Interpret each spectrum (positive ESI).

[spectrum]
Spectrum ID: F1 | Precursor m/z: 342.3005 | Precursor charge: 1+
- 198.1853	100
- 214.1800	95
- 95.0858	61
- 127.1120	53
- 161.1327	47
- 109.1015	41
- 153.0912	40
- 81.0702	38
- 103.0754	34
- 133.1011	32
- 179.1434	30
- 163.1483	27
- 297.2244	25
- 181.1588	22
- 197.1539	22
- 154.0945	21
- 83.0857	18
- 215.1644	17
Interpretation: Composition C20H40NO3+; not identified further. RT = 10.9 min.
Peak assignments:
81.0702 = C6H9+
83.0857 = C6H11+
95.0858 = C7H11+
103.0754 = C5H11O2+
109.1015 = C8H13+
127.1120 = C8H15O+
133.1011 = C10H13+
153.0912 = C9H13O2+ (loss of C11H27NO)
161.1327 = C12H17+ (loss of C8H23NO3)
163.1483 = C12H19+ (loss of C8H21NO3)
179.1434 = C12H19O+ (loss of C8H21NO2)
181.1588 = C12H21O+ (loss of C8H19NO2)
197.1539 = C12H21O2+ (loss of C8H19NO)
198.1853 = C12H24NO+ (loss of C8H16O2)
214.1800 = C12H24NO2+ (loss of C8H16O)
215.1644 = C12H23O3+ (loss of C8H17N)

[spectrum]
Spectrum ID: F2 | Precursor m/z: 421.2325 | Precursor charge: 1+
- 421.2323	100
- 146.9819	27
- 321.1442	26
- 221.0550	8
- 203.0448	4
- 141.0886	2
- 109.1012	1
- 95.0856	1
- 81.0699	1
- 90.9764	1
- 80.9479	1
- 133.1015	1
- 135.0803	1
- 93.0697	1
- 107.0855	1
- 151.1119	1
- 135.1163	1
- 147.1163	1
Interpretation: C18H39NaO7P+; most likely C18H39O7P as [M+Na]+. No structure assigned. Likely class: Organic phosphoric acids and derivatives. RT = 10.5 min.
Peak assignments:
141.0886 = C6H14NaO2+
146.9819 = C2H5NaO4P+
203.0448 = C6H13NaO4P+
221.0550 = C6H15NaO5P+
321.1442 = C12H27NaO6P+ (loss of C6H12O)
421.2323 = C18H39NaO7P+ precursor
Candidates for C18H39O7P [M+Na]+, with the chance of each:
Tri(butoxyethyl)phosphate, CCCCOCCOP(=O)(OCCOCCCC)OCCOCCCC (0.17)
other (0.83)

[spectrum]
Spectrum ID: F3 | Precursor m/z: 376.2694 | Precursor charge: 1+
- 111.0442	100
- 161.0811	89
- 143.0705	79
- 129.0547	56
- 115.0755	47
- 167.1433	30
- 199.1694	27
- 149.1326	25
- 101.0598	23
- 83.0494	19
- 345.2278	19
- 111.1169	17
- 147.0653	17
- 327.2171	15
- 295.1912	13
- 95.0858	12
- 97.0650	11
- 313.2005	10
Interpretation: C19H38NO6+; most likely C19H34O6 as [M+NH4]+. No structure assigned. Likely class: Fatty Acyls. RT = 10.7 min.
Peak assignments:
83.0494 = C5H7O+
95.0858 = C7H11+
97.0650 = C6H9O+
101.0598 = C5H9O2+
111.0442 = C6H7O2+
111.1169 = C8H15+
115.0755 = C6H11O2+
129.0547 = C6H9O3+
143.0705 = C7H11O3+
147.0653 = C6H11O4+
149.1326 = C11H17+
161.0811 = C7H13O4+
167.1433 = C11H19O+
199.1694 = C12H23O2+ (loss of C7H15NO4)
295.1912 = C17H27O4+ (loss of C2H11NO2)
313.2005 = C17H29O5+ (loss of C2H9NO)
327.2171 = C18H31O5+ (loss of CH7NO)
345.2278 = C18H33O6+ (loss of CH5N)

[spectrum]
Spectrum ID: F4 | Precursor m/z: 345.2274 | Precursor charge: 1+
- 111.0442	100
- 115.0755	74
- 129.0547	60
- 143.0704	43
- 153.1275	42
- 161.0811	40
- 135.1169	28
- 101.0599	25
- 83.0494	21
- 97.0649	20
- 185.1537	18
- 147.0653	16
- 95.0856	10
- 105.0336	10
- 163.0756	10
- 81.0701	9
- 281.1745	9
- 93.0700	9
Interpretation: C18H33O6+; most likely C18H32O6 as [M+H]+. No structure assigned. Likely class: Fatty Acyls. RT = 10.5 min.
Peak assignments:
81.0701 = C6H9+
83.0494 = C5H7O+
93.0700 = C7H9+
95.0856 = C7H11+
97.0649 = C6H9O+
101.0599 = C5H9O2+
105.0336 = C7H5O+
111.0442 = C6H7O2+
115.0755 = C6H11O2+
129.0547 = C6H9O3+
135.1169 = C10H15+
143.0704 = C7H11O3+
147.0653 = C6H11O4+ (loss of C12H22O2)
153.1275 = C10H17O+ (loss of C8H16O5)
161.0811 = C7H13O4+ (loss of C11H20O2)
163.0756 = C10H11O2+ (loss of C8H22O4)
185.1537 = C11H21O2+ (loss of C7H12O4)
281.1745 = C16H25O4+ (loss of C2H8O2)

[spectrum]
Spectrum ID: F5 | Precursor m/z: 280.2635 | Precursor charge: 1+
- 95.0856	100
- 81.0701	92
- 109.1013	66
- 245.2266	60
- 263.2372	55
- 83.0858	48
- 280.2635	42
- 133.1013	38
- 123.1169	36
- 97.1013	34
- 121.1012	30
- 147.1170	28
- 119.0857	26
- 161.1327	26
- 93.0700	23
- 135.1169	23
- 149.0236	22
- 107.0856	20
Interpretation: Composition C18H34NO+; not identified further. Likely class: Fatty Acyls. RT = 10.7 min.
Peak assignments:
81.0701 = C6H9+ (loss of C12H25NO)
83.0858 = C6H11+ (loss of C12H23NO)
93.0700 = C7H9+ (loss of C11H25NO)
95.0856 = C7H11+ (loss of C11H23NO)
97.1013 = C7H13+ (loss of C11H21NO)
107.0856 = C8H11+ (loss of C10H23NO)
109.1013 = C8H13+ (loss of C10H21NO)
119.0857 = C9H11+ (loss of C9H23NO)
121.1012 = C9H13+ (loss of C9H21NO)
123.1169 = C9H15+ (loss of C9H19NO)
133.1013 = C10H13+ (loss of C8H21NO)
135.1169 = C10H15+ (loss of C8H19NO)
147.1170 = C11H15+ (loss of C7H19NO)
245.2266 = C18H29+ (loss of H2O + NH3)
263.2372 = C18H31O+ (loss of NH3)
280.2635 = C18H34NO+ precursor

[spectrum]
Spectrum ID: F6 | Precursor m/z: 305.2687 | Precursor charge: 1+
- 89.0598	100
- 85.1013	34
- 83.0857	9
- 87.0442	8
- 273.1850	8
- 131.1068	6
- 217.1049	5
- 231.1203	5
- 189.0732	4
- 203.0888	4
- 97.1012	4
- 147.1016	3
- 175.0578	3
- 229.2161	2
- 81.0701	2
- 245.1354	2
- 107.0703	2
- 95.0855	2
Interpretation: C17H37O4+; most likely C17H36O4 as [M+H]+. No structure assigned. Likely class: Organooxygen compounds. RT = 10.7 min.
Peak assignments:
83.0857 = C6H11+
85.1013 = C6H13+
87.0442 = C4H7O2+
131.1068 = C7H15O2+ (loss of C10H22O2)
Candidates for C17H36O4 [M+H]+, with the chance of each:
CCCCCCCCCCOCCOCCOCC(C)O (in silico) (0.17)
CCCCCCCCCCOCCOCCOCCCO (in silico) (0.03)
other (0.80)

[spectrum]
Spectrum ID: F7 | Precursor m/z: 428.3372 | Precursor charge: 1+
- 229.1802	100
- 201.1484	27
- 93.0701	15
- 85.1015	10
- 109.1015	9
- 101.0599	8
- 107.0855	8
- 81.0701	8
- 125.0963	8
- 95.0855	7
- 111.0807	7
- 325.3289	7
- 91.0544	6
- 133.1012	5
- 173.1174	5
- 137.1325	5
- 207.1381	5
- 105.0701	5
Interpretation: Tentative composition C24H46NO5+. RT = 10.9 min.
Peak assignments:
81.0701 = C6H9+
85.1015 = C6H13+
91.0544 = C7H7+
93.0701 = C7H9+
95.0855 = C7H11+
101.0599 = C5H9O2+
105.0701 = C8H9+
107.0855 = C8H11+
109.1015 = C8H13+
111.0807 = C7H11O+
125.0963 = C8H13O+
133.1012 = C10H13+
137.1325 = C10H17+
173.1174 = C9H17O3+
201.1484 = C11H21O3+
207.1381 = C13H19O2+
229.1802 = C13H25O3+ (loss of C11H21NO2)

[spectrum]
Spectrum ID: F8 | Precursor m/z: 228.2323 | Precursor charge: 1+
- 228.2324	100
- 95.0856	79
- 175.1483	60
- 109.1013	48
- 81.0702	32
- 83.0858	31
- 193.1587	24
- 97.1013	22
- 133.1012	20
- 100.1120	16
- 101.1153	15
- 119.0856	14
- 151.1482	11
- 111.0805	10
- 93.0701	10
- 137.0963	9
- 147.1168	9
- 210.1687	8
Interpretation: C14H30NO+; most likely C14H29NO as [M+H]+. No structure assigned. RT = 10.8 min.
Peak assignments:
81.0702 = C6H9+ (loss of C8H21NO)
83.0858 = C6H11+ (loss of C8H19NO)
93.0701 = C7H9+ (loss of C7H21NO)
95.0856 = C7H11+ (loss of C7H19NO)
97.1013 = C7H13+ (loss of C7H17NO)
100.1120 = C6H14N+ (loss of C8H16O)
109.1013 = C8H13+ (loss of C6H17NO)
111.0805 = C7H11O+ (loss of C7H19N)
151.1482 = C11H19+ (loss of C3H11NO)
228.2324 = C14H30NO+ precursor
Candidates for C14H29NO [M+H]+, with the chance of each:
2-aminotetradec-3-en-1-ol, CCCCCCCCCCC=CC(N)CO (0.27)
other (0.73)

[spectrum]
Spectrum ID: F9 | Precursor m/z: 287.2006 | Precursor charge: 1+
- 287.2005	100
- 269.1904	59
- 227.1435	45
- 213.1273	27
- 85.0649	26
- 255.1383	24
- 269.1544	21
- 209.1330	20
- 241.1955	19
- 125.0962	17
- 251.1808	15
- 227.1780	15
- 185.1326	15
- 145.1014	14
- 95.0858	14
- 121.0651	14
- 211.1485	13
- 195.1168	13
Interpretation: Composition C19H27O2+; not identified further. RT = 10.3 min.
Peak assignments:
85.0649 = C5H9O+
95.0858 = C7H11+ (loss of C12H16O2)
121.0651 = C8H9O+ (loss of C11H18O)
125.0962 = C8H13O+ (loss of C11H14O)
145.1014 = C11H13+ (loss of C8H14O2)
185.1326 = C14H17+ (loss of C5H10O2)
209.1330 = C16H17+ (loss of C3H10O2)
211.1485 = C16H19+ (loss of C3H8O2)
213.1273 = C15H17O+ (loss of C4H10O)
227.1435 = C16H19O+ (loss of C3H8O)
241.1955 = C18H25+ (loss of CH2O2)
269.1904 = C19H25O+ (loss of H2O)
287.2005 = C19H27O2+ precursor

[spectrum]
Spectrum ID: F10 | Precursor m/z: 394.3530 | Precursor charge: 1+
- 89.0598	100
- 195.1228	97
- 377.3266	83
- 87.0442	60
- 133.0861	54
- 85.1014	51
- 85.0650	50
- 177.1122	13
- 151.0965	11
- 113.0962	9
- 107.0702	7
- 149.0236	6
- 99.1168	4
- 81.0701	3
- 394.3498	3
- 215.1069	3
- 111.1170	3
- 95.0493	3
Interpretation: C21H48NO5+; most likely C21H44O5 as [M+NH4]+. No structure assigned. Likely class: Organooxygen compounds. RT = 10.9 min.
Peak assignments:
85.0650 = C5H9O+
85.1014 = C6H13+
87.0442 = C4H7O2+
99.1168 = C7H15+
107.0702 = C4H11O3+
113.0962 = C7H13O+
151.0965 = C6H15O4+
195.1228 = C8H19O5+ (loss of C13H29N)
377.3266 = C21H45O5+ (loss of NH3)
394.3498 = C21H48NO5+ precursor
Candidates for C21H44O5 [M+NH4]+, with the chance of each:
2-[2-[2-(2-tridecoxyethoxy)ethoxy]ethoxy]ethanol, CCCCCCCCCCCCCOCCOCCOCCOCCO (0.39)
2-[2-[2-[2-(11-methyldodecoxy)ethoxy]ethoxy]ethoxy]ethanol, CC(C)CCCCCCCCCCOCCOCCOCCOCCO (0.11)
CCCCCCCCCC(C)CCOCCOCCOCCOCCO (in silico) (0.03)
other (0.47)

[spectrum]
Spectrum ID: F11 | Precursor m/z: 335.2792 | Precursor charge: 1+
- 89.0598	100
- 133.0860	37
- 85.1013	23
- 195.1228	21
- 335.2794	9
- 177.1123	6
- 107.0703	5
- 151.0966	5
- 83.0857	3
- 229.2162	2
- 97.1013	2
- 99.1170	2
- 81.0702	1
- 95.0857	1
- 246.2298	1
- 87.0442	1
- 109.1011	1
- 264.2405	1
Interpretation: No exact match. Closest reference: Tetraethyleneglycol monobutyl ether, CCCCOCCOCCOCCOCCO ([M+H]+ 251.1853), shifted by +84.0939 (+C6H12). So [M+H]+ of C18H38O5. The scaffold is a hypothesis. RT = 10.4 min.
Peak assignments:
83.0857 = C6H11+
87.0442 = C4H7O2+
107.0703 = C4H11O3+
151.0966 = C6H15O4+ (loss of C12H24O)
195.1228 = C8H19O5+ (loss of C10H20)
229.2162 = C14H29O2+ (loss of C4H10O3)
335.2794 = C18H39O5+ precursor

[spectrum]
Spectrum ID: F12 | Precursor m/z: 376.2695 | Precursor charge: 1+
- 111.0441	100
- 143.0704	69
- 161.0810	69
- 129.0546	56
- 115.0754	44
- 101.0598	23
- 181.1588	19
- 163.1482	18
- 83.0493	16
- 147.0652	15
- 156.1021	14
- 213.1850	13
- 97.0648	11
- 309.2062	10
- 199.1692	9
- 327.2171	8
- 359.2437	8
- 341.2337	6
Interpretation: Composition C19H38NO6+; not identified further. Likely class: Fatty Acyls. RT = 10.3 min.
Peak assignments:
83.0493 = C5H7O+
97.0648 = C6H9O+
101.0598 = C5H9O2+
111.0441 = C6H7O2+
115.0754 = C6H11O2+
129.0546 = C6H9O3+
143.0704 = C7H11O3+
147.0652 = C6H11O4+
156.1021 = C8H14NO2+
161.0810 = C7H13O4+
163.1482 = C12H19+
181.1588 = C12H21O+ (loss of C7H17NO5)
199.1692 = C12H23O2+ (loss of C7H15NO4)
213.1850 = C13H25O2+ (loss of C6H13NO4)
309.2062 = C18H29O4+ (loss of CH9NO2)
327.2171 = C18H31O5+ (loss of CH7NO)
341.2337 = C19H33O5+ (loss of H2O + NH3)
359.2437 = C19H35O6+ (loss of NH3)

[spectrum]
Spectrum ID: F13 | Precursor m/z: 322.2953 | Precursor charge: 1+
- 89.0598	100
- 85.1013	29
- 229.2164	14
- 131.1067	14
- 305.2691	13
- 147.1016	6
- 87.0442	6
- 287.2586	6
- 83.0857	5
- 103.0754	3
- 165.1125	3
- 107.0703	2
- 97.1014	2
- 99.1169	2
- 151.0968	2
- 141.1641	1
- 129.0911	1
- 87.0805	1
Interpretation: C17H40NO4+; most likely C17H36O4 as [M+NH4]+. No structure assigned. Likely class: Organooxygen compounds. RT = 10.7 min.
Peak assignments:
83.0857 = C6H11+
85.1013 = C6H13+
87.0442 = C4H7O2+
131.1067 = C7H15O2+ (loss of C10H25NO2)
147.1016 = C7H15O3+ (loss of C10H25NO)
229.2164 = C14H29O2+ (loss of C3H11NO2)
287.2586 = C17H35O3+ (loss of H2O + NH3)
305.2691 = C17H37O4+ (loss of NH3)
Candidates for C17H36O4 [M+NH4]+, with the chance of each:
CCCCCCCCCCOCCOCCOCC(C)O (in silico) (0.16)
other (0.84)

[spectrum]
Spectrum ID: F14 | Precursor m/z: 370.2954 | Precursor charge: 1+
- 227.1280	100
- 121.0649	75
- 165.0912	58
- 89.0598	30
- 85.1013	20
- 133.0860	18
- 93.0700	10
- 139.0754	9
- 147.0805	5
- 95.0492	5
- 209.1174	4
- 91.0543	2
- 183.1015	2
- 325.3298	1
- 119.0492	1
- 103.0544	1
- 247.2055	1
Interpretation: C21H40NO4+; most likely C21H36O4 as [M+NH4]+. No structure assigned. Likely class: Phenol ethers. RT = 10.8 min.
Peak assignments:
85.1013 = C6H13+
93.0700 = C7H9+
95.0492 = C6H7O+
121.0649 = C8H9O+
139.0754 = C8H11O2+
147.0805 = C10H11O+
165.0912 = C10H13O2+
227.1280 = C12H19O4+ (loss of C9H21N)
Candidates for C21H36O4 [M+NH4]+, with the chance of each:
CCCCCCC(C)(C)c1ccc(OCCOCCOCCO)cc1 (0.29)
other (0.71)

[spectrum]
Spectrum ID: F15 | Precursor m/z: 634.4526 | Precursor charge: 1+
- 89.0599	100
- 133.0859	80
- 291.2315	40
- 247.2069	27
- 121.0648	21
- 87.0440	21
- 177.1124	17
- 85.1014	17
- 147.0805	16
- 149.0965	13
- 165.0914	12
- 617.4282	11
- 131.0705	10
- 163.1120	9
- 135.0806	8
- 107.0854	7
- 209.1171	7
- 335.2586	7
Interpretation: Formula C33H60O10, ion [M+NH4]+. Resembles Nonoxynol-9 (CCCCCCCCCc1ccc(OCCOCCOCCOCCOCCOCCOCCOCCOCCO)cc1) but not peak for peak; possibly an isomer. (Phenol ethers). RT = 10.7 min.
Peak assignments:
85.1014 = C6H13+
87.0440 = C4H7O2+
89.0599 = C4H9O2+
121.0648 = C8H9O+
131.0705 = C6H11O3+
133.0859 = C6H13O3+
135.0806 = C9H11O+
147.0805 = C10H11O+
149.0965 = C10H13O+
163.1120 = C11H15O+
165.0914 = C10H13O2+
177.1124 = C8H17O4+
209.1171 = C12H17O3+
291.2315 = C19H31O2+
335.2586 = C21H35O3+
617.4282 = C33H61O10+ (loss of NH3)

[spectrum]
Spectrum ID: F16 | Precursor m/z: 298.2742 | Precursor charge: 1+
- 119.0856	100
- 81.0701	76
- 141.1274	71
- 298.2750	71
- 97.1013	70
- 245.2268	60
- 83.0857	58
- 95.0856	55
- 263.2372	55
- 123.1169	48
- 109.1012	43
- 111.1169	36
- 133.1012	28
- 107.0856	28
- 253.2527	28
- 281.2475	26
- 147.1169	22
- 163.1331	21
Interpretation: Composition C18H36NO2+; not identified further. Likely class: Fatty Acyls. RT = 10.5 min.
Peak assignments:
81.0701 = C6H9+
83.0857 = C6H11+
95.0856 = C7H11+
97.1013 = C7H13+
107.0856 = C8H11+ (loss of C10H25NO2)
109.1012 = C8H13+ (loss of C10H23NO2)
111.1169 = C8H15+ (loss of C10H21NO2)
119.0856 = C9H11+ (loss of C9H25NO2)
123.1169 = C9H15+ (loss of C9H21NO2)
133.1012 = C10H13+ (loss of C8H23NO2)
141.1274 = C9H17O+ (loss of C9H19NO)
147.1169 = C11H15+ (loss of C7H21NO2)
245.2268 = C18H29+ (loss of 2 H2O + NH3)
253.2527 = C17H33O+ (loss of CH3NO)
263.2372 = C18H31O+ (loss of H2O + NH3)
281.2475 = C18H33O2+ (loss of NH3)
298.2750 = C18H36NO2+ precursor

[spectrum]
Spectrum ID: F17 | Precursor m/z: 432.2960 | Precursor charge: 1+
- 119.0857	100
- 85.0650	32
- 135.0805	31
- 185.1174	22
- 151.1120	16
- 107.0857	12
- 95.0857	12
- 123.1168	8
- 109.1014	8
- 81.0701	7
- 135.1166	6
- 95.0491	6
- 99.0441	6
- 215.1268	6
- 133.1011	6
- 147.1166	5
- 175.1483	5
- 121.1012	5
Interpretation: Tentative composition C22H42NO7+. RT = 10.8 min.
Peak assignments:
81.0701 = C6H9+
85.0650 = C5H9O+
95.0491 = C6H7O+
95.0857 = C7H11+
99.0441 = C5H7O2+
107.0857 = C8H11+
109.1014 = C8H13+
119.0857 = C9H11+
121.1012 = C9H13+
123.1168 = C9H15+
133.1011 = C10H13+
135.0805 = C9H11O+
135.1166 = C10H15+
147.1166 = C11H15+
151.1120 = C10H15O+
175.1483 = C13H19+
185.1174 = C10H17O3+

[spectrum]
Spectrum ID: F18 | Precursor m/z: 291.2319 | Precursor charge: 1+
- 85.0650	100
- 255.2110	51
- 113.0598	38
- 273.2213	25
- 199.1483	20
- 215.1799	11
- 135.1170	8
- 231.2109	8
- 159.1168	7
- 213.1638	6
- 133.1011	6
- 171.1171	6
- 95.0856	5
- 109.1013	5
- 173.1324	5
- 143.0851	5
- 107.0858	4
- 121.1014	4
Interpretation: Composition C19H31O2+; not identified further. RT = 10.8 min.
Peak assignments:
85.0650 = C5H9O+
95.0856 = C7H11+ (loss of C12H20O2)
107.0858 = C8H11+ (loss of C11H20O2)
109.1013 = C8H13+ (loss of C11H18O2)
113.0598 = C6H9O2+ (loss of C13H22)
121.1014 = C9H13+ (loss of C10H18O2)
133.1011 = C10H13+ (loss of C9H18O2)
135.1170 = C10H15+ (loss of C9H16O2)
143.0851 = C11H11+ (loss of C8H20O2)
159.1168 = C12H15+ (loss of C7H16O2)
173.1324 = C13H17+ (loss of C6H14O2)
213.1638 = C16H21+ (loss of C3H10O2)
215.1799 = C16H23+ (loss of C3H8O2)
231.2109 = C17H27+ (loss of C2H4O2)
255.2110 = C19H27+ (loss of 2 H2O)
273.2213 = C19H29O+ (loss of H2O)

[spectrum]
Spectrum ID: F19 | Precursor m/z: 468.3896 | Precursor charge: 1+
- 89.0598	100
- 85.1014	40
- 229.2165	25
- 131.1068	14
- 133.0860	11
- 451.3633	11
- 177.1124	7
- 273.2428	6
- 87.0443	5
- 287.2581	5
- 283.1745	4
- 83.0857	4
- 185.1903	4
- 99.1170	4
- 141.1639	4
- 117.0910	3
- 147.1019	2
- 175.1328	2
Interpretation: C24H54NO7+; most likely C24H50O7 as [M+NH4]+. No structure assigned. Likely class: Organooxygen compounds. RT = 10.8 min.
Peak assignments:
83.0857 = C6H11+
85.1014 = C6H13+
87.0443 = C4H7O2+
99.1170 = C7H15+
131.1068 = C7H15O2+
141.1639 = C10H21+
185.1903 = C12H25O+
229.2165 = C14H29O2+
283.1745 = C12H27O7+ (loss of C12H27N)
451.3633 = C24H51O7+ (loss of NH3)

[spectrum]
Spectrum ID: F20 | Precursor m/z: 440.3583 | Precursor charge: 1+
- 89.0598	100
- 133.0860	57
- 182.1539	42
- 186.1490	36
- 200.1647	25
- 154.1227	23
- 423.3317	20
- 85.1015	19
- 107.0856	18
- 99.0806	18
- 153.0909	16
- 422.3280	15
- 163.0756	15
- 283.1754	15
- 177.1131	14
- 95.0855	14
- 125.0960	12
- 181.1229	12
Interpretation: Composition C22H50NO7+; not identified further. Likely class: Organooxygen compounds. RT = 10.4 min.
Peak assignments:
85.1015 = C6H13+
89.0598 = C4H9O2+
95.0855 = C7H11+
99.0806 = C6H11O+
107.0856 = C8H11+
125.0960 = C8H13O+
133.0860 = C6H13O3+
153.0909 = C9H13O2+
154.1227 = C9H16NO+
163.0756 = C10H11O2+
177.1131 = C8H17O4+
181.1229 = C11H17O2+
182.1539 = C11H20NO+
186.1490 = C10H20NO2+
200.1647 = C11H22NO2+
283.1754 = C12H27O7+ (loss of C10H23N)
423.3317 = C22H47O7+ (loss of NH3)

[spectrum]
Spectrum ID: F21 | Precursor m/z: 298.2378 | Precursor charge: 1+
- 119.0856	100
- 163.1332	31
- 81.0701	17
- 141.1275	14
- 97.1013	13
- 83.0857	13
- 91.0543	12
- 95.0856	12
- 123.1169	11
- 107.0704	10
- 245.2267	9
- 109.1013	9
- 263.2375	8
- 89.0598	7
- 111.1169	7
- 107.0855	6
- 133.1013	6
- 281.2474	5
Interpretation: Composition C17H32NO3+; not identified further. RT = 10.5 min.
Peak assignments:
81.0701 = C6H9+
83.0857 = C6H11+
91.0543 = C7H7+
95.0856 = C7H11+
97.1013 = C7H13+
107.0704 = C4H11O3+ (loss of C13H21N)
107.0855 = C8H11+ (loss of C9H21NO3)
109.1013 = C8H13+ (loss of C9H19NO3)
111.1169 = C8H15+ (loss of C9H17NO3)
119.0856 = C9H11+ (loss of C8H21NO3)
123.1169 = C9H15+ (loss of C8H17NO3)
133.1013 = C10H13+ (loss of C7H19NO3)
141.1275 = C9H17O+ (loss of C8H15NO2)
163.1332 = C8H19O3+ (loss of C9H13N)

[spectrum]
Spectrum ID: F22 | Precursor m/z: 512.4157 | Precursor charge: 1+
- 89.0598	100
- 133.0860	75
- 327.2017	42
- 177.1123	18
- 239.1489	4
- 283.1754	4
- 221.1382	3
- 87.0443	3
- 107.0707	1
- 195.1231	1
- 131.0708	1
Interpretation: C26H58NO8+; most likely C26H54O8 as [M+NH4]+. No structure assigned. Likely class: Organooxygen compounds. RT = 10.9 min.
Peak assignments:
89.0598 = C4H9O2+
133.0860 = C6H13O3+
177.1123 = C8H17O4+
327.2017 = C14H31O8+ (loss of C12H27N)
Candidates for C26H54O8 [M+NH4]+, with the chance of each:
Dodecylheptaglycol, CCCCCCCCCCCCOCCOCCOCCOCCOCCOCCOCCO (0.30)
CCCCCCCCCCC(C)OCCOCCOCCOCCOCCOCCOCCO (in silico) (0.05)
other (0.65)

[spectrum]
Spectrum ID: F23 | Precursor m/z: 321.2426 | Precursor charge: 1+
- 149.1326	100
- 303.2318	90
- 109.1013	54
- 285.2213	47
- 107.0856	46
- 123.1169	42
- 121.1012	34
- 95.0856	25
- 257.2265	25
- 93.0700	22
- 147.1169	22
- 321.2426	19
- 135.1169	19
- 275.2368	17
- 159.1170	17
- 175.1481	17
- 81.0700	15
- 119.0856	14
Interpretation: Composition C20H33O3+; not identified further. Likely class: Prenol lipids. RT = 10.3 min.
Peak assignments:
81.0700 = C6H9+
93.0700 = C7H9+
95.0856 = C7H11+
107.0856 = C8H11+
109.1013 = C8H13+
119.0856 = C9H11+
121.1012 = C9H13+
123.1169 = C9H15+ (loss of C11H18O3)
135.1169 = C10H15+ (loss of C10H18O3)
147.1169 = C11H15+ (loss of C9H18O3)
149.1326 = C11H17+ (loss of C9H16O3)
159.1170 = C12H15+ (loss of C8H18O3)
175.1481 = C13H19+ (loss of C7H14O3)
257.2265 = C19H29+ (loss of CH2O2 + H2O)
275.2368 = C19H31O+ (loss of CH2O2)
285.2213 = C20H29O+ (loss of 2 H2O)
303.2318 = C20H31O2+ (loss of H2O)
321.2426 = C20H33O3+ precursor

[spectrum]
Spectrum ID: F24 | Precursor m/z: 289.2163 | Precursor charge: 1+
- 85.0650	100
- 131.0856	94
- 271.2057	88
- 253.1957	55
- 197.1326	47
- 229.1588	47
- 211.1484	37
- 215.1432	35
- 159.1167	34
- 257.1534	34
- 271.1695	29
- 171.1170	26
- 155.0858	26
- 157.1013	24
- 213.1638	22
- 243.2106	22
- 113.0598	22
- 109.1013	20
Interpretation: Unknown. RT = 10.6 min

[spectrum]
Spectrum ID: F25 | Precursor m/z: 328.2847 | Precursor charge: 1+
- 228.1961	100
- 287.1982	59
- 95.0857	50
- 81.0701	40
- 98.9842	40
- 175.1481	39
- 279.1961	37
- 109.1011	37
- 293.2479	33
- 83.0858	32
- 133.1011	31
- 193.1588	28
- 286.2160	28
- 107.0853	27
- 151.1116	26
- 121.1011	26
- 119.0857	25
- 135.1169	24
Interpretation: Composition C19H38NO3+; not identified further. RT = 10.3 min.
Peak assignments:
81.0701 = C6H9+
83.0858 = C6H11+
95.0857 = C7H11+
107.0853 = C8H11+
109.1011 = C8H13+
119.0857 = C9H11+
121.1011 = C9H13+
133.1011 = C10H13+ (loss of C9H25NO3)
135.1169 = C10H15+ (loss of C9H23NO3)
151.1116 = C10H15O+ (loss of C9H23NO2)
175.1481 = C13H19+ (loss of C6H19NO3)
228.1961 = C13H26NO2+ (loss of C6H12O)
293.2479 = C19H33O2+ (loss of H2O + NH3)

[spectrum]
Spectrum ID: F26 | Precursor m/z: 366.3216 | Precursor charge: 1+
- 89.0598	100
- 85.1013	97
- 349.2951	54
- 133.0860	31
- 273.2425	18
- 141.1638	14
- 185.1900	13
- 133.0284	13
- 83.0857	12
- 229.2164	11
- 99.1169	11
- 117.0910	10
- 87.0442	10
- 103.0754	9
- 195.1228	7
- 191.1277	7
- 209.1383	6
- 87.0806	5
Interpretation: C19H44NO5+; most likely C19H40O5 as [M+NH4]+. No structure assigned. Likely class: Organooxygen compounds. RT = 10.7 min.
Peak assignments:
83.0857 = C6H11+
85.1013 = C6H13+
87.0442 = C4H7O2+
87.0806 = C5H11O+
99.1169 = C7H15+
103.0754 = C5H11O2+
117.0910 = C6H13O2+
141.1638 = C10H21+
185.1900 = C12H25O+ (loss of C7H19NO4)
191.1277 = C9H19O4+ (loss of C10H25NO)
195.1228 = C8H19O5+ (loss of C11H25N)
209.1383 = C9H21O5+ (loss of C10H23N)
273.2425 = C16H33O3+ (loss of C3H11NO2)
349.2951 = C19H41O5+ (loss of NH3)

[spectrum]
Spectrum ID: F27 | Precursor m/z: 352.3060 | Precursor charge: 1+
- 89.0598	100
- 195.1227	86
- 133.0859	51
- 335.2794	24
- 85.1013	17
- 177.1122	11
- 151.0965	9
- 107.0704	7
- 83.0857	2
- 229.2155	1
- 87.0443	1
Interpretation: C18H42NO5+; most likely C18H38O5 as [M+NH4]+. No structure assigned. Likely class: Organooxygen compounds. RT = 10.4 min.
Peak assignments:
85.1013 = C6H13+
107.0704 = C4H11O3+
151.0965 = C6H15O4+
195.1227 = C8H19O5+ (loss of C10H23N)
335.2794 = C18H39O5+ (loss of NH3)
Candidates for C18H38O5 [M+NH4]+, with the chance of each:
2-[2-[2-(2-decoxyethoxy)ethoxy]ethoxy]ethanol, CCCCCCCCCCOCCOCCOCCOCCO (0.37)
2-[2-[2-[2-(8-methylnonoxy)ethoxy]ethoxy]ethoxy]ethanol, CC(C)CCCCCCCOCCOCCOCCOCCO (0.05)
other (0.58)

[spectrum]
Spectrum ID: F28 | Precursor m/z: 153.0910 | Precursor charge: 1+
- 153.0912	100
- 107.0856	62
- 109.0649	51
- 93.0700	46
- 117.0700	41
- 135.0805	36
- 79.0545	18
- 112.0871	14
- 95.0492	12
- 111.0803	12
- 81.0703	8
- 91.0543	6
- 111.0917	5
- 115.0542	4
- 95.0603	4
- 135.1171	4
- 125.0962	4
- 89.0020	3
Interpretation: Composition C9H13O2+; not identified further. RT = 10.6 min.
Peak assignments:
79.0545 = C6H7+ (loss of C3H6O2)
81.0703 = C6H9+ (loss of C3H4O2)
91.0543 = C7H7+ (loss of C2H6O2)
93.0700 = C7H9+ (loss of C2H4O2)
95.0492 = C6H7O+ (loss of C3H6O)
107.0856 = C8H11+ (loss of CH2O2)
109.0649 = C7H9O+ (loss of C2H4O)
111.0803 = C7H11O+ (loss of C2H2O)
117.0700 = C9H9+ (loss of 2 H2O)
125.0962 = C8H13O+ (loss of CO)
135.0805 = C9H11O+ (loss of H2O)
153.0912 = C9H13O2+ precursor

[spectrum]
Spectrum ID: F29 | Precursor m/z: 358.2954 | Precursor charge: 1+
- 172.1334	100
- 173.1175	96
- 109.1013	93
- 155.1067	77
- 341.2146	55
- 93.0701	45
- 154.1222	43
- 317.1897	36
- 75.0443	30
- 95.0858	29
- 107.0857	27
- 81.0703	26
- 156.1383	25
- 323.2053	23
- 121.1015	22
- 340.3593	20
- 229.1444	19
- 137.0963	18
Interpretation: Composition C20H40NO4+; not identified further. RT = 10.6 min.
Peak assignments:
75.0443 = C3H7O2+
81.0703 = C6H9+
93.0701 = C7H9+
95.0858 = C7H11+
107.0857 = C8H11+
109.1013 = C8H13+
121.1015 = C9H13+
137.0963 = C9H13O+
154.1222 = C9H16NO+
155.1067 = C9H15O2+
156.1383 = C9H18NO+
172.1334 = C9H18NO2+ (loss of C11H22O2)
173.1175 = C9H17O3+ (loss of C11H23NO)
229.1444 = C12H21O4+ (loss of C8H19N)

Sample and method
Source given for the study: environmental samples
Acquired on: Q Exactive
Sample: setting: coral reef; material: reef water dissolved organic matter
Title: Moorea2021 Diel PearlJam Recharge
Tags: Coral reefs, DOM
Accession: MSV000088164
